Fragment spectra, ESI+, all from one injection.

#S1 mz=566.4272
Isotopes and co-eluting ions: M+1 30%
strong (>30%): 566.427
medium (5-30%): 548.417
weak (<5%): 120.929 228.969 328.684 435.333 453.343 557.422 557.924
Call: Ion C30H56N5O5+, likely [M+H]+ of C30H55N5O5; structure open. Retention 1.5 min. CE 23.
Structure candidates for C30H55N5O5 [M+H]+, most likely first: 0.13 O=C1CCCCCNC(=O)CCCCCNC(=O)CCCCCNC(=O)CCCCCNC(=O)CCCCCN1 | 0.13 Cyclo-(L-Ile-Leu-Leu-Leu-Leu), CCC(C)C1NC(=O)C(CC(C)C)NC(=O)C(CC(C)C)NC(=O)C(CC(C)C)NC(=O)C(CC(C)C)NC1=O | 0.11 CC(C)CC1NC(=O)C(CC(C)C)NC(=O)C(CC(C)C)NC(=O)C(CC(C)C)NC(=O)C(CC(C)C)NC1=O | 0.08 Viscumamide, CCC(C)C1NC(=O)C(CC(C)C)NC(=O)C(C(C)CC)NC(=O)C(CC(C)C)NC(=O)C(CC(C)C)NC1=O | 0.55 none of these
Peaks: m/z 435.333 C24H43N4O3+ | m/z 453.343 C24H45N4O4+ | m/z 548.417 C30H54N5O4+ | m/z 566.427 precursor

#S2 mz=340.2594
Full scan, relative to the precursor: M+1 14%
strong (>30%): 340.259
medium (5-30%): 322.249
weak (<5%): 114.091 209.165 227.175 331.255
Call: Ion C18H34N3O3+, likely [M+H]+ of C18H33N3O3; structure open. Retention 1.7 min. CE 23.
Structure candidates for C18H33N3O3 [M+H]+, most likely first: 0.22 O=C1CCCCCNC(=O)CCCCCNC(=O)CCCCCN1 | 0.03 1-[4,6-bis(1-hydroxypentyl)-1,3,5-triazin-2-yl]pentan-1-ol, CCCCC(O)c1nc(C(O)CCCC)nc(C(O)CCCC)n1 | 0.75 none of these
Peaks: m/z 114.091 C6H12NO+ | m/z 209.165 C12H21N2O+ | m/z 227.175 C12H23N2O2+ | m/z 322.249 C18H32N3O2+ | m/z 340.259 precursor

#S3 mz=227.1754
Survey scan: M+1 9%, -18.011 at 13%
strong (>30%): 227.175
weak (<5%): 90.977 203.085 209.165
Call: The ion is C12H23N2O2+. Retention 1.7 min. CE 23.
Peaks: m/z 209.165 C12H21N2O+ | m/z 227.175 precursor

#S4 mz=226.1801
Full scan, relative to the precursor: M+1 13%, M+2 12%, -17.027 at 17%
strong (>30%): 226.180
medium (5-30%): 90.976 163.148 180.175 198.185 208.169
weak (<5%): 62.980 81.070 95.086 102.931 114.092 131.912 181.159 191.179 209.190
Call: The ion is C13H24NO2+. Retention 1.9 min. CE 23.
Peaks: m/z 81.070 C6H9+ | m/z 95.086 C7H11+ | m/z 114.092 C6H12NO+ | m/z 163.148 C12H19+ | m/z 180.175 C12H22N+ | m/z 181.159 C12H21O+ | m/z 198.185 C12H24NO+ | m/z 208.169 C13H22NO+ | m/z 226.180 precursor

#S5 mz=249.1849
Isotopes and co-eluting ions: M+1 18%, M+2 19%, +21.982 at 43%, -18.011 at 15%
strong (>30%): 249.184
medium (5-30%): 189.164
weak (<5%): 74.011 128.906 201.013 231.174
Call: The ion is C16H25O2+. Retention 2.7 min. CE 23.
Structure candidates for C16H26O3 [M+H-H2O]+, most likely first: 0.07 CC1(C)CCCC2(C)C1CC(O)C1(C)OC(=O)CC21 | 0.04 CC1=CCCC2C(C)(CC(=O)O)C(C)CC(O)C12C | 0.89 none of these
Peaks: m/z 189.164 C14H21+ | m/z 231.174 C16H23O+ | m/z 249.184 precursor

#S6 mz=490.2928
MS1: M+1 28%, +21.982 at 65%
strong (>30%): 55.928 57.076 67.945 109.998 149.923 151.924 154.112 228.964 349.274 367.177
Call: Fragments are those of a lysophosphatidylethanolamine. Mass fits LPE 19:3, C24H44NO7P, as [M+H]+. Retention 4.2 min. CE 23.
Peaks: m/z 349.274 C22H37O3+

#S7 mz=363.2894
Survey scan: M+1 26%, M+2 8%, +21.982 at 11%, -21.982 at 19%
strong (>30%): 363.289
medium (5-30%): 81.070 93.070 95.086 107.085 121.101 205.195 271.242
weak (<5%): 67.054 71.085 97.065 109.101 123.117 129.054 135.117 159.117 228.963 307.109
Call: Ion formula probably C23H39O3+. May be an in-source fragment. Retention 4.5 min. CE 23.
Peaks: m/z 67.054 C5H7+ | m/z 71.085 C5H11+ | m/z 81.070 C6H9+ | m/z 93.070 C7H9+ | m/z 95.086 C7H11+ | m/z 97.065 C6H9O+ | m/z 107.085 C8H11+ | m/z 109.101 C8H13+ | m/z 121.101 C9H13+ | m/z 123.117 C9H15+ | m/z 129.054 C6H9O3+ | m/z 135.117 C10H15+ | m/z 159.117 C12H15+ | m/z 205.195 C15H25+ | m/z 271.242 C20H31+ | m/z 363.289 precursor

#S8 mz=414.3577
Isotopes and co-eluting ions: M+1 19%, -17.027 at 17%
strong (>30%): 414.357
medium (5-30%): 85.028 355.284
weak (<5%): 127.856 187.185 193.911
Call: The ion is C24H48NO4+. Retention 4.7 min. CE 23.
Peaks: m/z 85.028 C4H5O2+ | m/z 355.284 C21H39O4+ | m/z 414.357 precursor

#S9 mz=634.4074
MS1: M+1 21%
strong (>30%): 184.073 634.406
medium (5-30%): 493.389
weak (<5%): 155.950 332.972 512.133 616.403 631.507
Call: The ion is C32H61NO9P+. Retention 5.0 min. CE 23.
Peaks: m/z 184.073 C5H15NO4P+ | m/z 493.389 C30H53O5+ | m/z 634.406 precursor

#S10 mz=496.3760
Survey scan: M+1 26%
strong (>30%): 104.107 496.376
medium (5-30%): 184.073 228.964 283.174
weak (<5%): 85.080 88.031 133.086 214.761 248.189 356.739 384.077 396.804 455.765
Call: Ion C25H55NO6P+, likely [M+H]+ of C25H54NO6P; structure open. Retention 5.2 min. CE 23.
Structure candidates for C25H54NO6P [M+H]+, most likely first: 0.10 1-O-Hexadecyl-2-O-methyl-rac-glycero-3-phosphocholine, CCCCCCCCCCCCCCCCOCC(COP(=O)([O-])OCC[N+](C)(C)C)OC | 0.06 1-O-hexadecyl-2-C-methyl-3-phosphatidylcholine, CCCCCCCCCCCCCCCCOCC(C)(O)COP(=O)([O-])OCC[N+](C)(C)C | 0.84 none of these
Peaks: m/z 104.107 C5H14NO+ | m/z 184.073 C5H15NO4P+ | m/z 496.376 precursor

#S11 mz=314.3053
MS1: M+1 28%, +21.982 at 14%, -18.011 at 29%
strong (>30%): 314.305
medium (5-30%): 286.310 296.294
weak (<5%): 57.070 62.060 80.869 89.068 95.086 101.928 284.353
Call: Ion C19H40NO2+, likely [M+H]+ of C19H39NO2; structure open. Retention 5.2 min. CE 23.
Peaks: m/z 57.070 C4H9+ | m/z 62.060 C2H8NO+ | m/z 95.086 C7H11+ | m/z 286.310 C18H40NO+ | m/z 296.294 C19H38NO+ | m/z 314.305 precursor

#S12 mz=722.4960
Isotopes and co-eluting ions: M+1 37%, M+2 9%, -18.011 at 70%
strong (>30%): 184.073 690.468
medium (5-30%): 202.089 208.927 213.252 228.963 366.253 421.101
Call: The ion is C37H73NO10P+. Retention 5.4 min. CE 23.
Peaks: m/z 184.073 C5H15NO4P+ | m/z 690.468 C36H69NO9P+

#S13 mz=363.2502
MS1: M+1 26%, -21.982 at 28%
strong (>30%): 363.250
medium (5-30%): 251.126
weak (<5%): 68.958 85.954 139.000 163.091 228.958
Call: The ion is C20H36NaO4+. Retention 5.5 min. CE 23.
Structure candidates for C20H36O4 [M+Na]+, most likely first: 0.21 Bis(2-ethylhexyl), CCCCC(CC)COC(=O)C=CC(=O)OCC(CC)CCCC | 0.03 dioctan-2-yl (Z)-but-2-enedioate, CCCCCCC(C)OC(=O)C=CC(=O)OC(C)CCCCCC | 0.76 none of these
Peaks: m/z 139.000 C4H4NaO4+ | m/z 251.126 C12H20NaO4+ | m/z 363.250 precursor

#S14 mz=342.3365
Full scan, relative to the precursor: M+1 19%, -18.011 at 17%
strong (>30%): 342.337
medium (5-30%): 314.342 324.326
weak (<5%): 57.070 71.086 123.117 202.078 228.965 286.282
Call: Ion C21H44NO2+, likely [M+H]+ of C21H43NO2; structure open. Retention 5.7 min. CE 23.
Peaks: m/z 71.086 C5H11+ | m/z 314.342 C20H44NO+ | m/z 324.326 C21H42NO+ | m/z 342.337 precursor

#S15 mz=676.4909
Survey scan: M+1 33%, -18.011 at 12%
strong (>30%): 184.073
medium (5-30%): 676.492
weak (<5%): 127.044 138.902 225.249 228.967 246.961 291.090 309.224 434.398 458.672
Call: Lipid: PC 28:1 (C36H70NO8P, [M+H]+). Retention 6.2 min. CE 23.
Peaks: m/z 184.073 C5H15NO4P+ | m/z 676.492 precursor

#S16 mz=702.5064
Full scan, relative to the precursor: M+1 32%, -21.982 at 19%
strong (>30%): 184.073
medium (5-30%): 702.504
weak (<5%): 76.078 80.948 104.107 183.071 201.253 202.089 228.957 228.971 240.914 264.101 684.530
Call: Fragments are those of a phosphatidylcholine. Mass fits PC 30:2, C38H72NO8P, as [M+H]+. Retention 6.4 min. CE 23.
Peaks: m/z 184.073 C5H15NO4P+ | m/z 702.504 precursor

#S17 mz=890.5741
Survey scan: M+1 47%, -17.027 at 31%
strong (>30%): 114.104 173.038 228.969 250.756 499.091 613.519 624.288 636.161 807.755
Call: phosphatidylinositol; PI 37:4; C46H81O13P; [M+NH4]+. Retention 6.5 min. CE 23.
Peaks: m/z 613.519 C40H69O4+

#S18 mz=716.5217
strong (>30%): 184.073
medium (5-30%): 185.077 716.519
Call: Ion formula probably C39H75NO8P+. Retention 6.7 min. CE 23.
Peaks: m/z 184.073 C5H15NO4P+ | m/z 716.519 precursor

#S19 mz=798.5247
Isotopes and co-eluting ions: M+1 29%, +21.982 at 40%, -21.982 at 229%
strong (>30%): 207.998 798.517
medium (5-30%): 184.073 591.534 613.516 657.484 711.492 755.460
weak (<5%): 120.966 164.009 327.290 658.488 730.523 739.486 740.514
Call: Ion C41H78NNaO10P+, likely [M+Na]+ of C41H78NO10P; structure open. Likely class: Glycerophospholipids. Retention 7.0 min. CE 23.
Peaks: m/z 207.998 C3H8NNaO6P+ | m/z 613.516 C38H70NaO4+ | m/z 711.492 C38H73NaO8P+ | m/z 798.517 precursor

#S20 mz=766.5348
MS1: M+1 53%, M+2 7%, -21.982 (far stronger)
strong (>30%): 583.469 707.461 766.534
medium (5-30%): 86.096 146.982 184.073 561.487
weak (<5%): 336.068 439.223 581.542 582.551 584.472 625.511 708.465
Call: The ion is C41H78NNaO8P+. Retention 7.0 min. CE 23.
Peaks: m/z 86.096 C5H12N+ | m/z 146.982 C2H5NaO4P+ | m/z 561.487 C36H65O4+ | m/z 707.461 C38H69NaO8P+ | m/z 766.534 precursor

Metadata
Organism or sample type: Homo sapiens
Mass spectrometer: Thermo Orbitrap Exploris 240
Preparation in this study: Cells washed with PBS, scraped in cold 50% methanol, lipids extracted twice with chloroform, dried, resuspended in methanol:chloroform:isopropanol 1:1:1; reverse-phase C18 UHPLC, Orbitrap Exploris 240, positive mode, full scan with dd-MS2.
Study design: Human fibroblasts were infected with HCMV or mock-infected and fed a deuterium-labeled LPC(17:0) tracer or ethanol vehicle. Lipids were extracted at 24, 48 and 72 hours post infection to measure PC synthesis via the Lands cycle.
Run details: treatment: mock infection; strain: HFF-hTERT fibroblasts; time: 48 hours post infection; material: cultured fibroblast cells
Title: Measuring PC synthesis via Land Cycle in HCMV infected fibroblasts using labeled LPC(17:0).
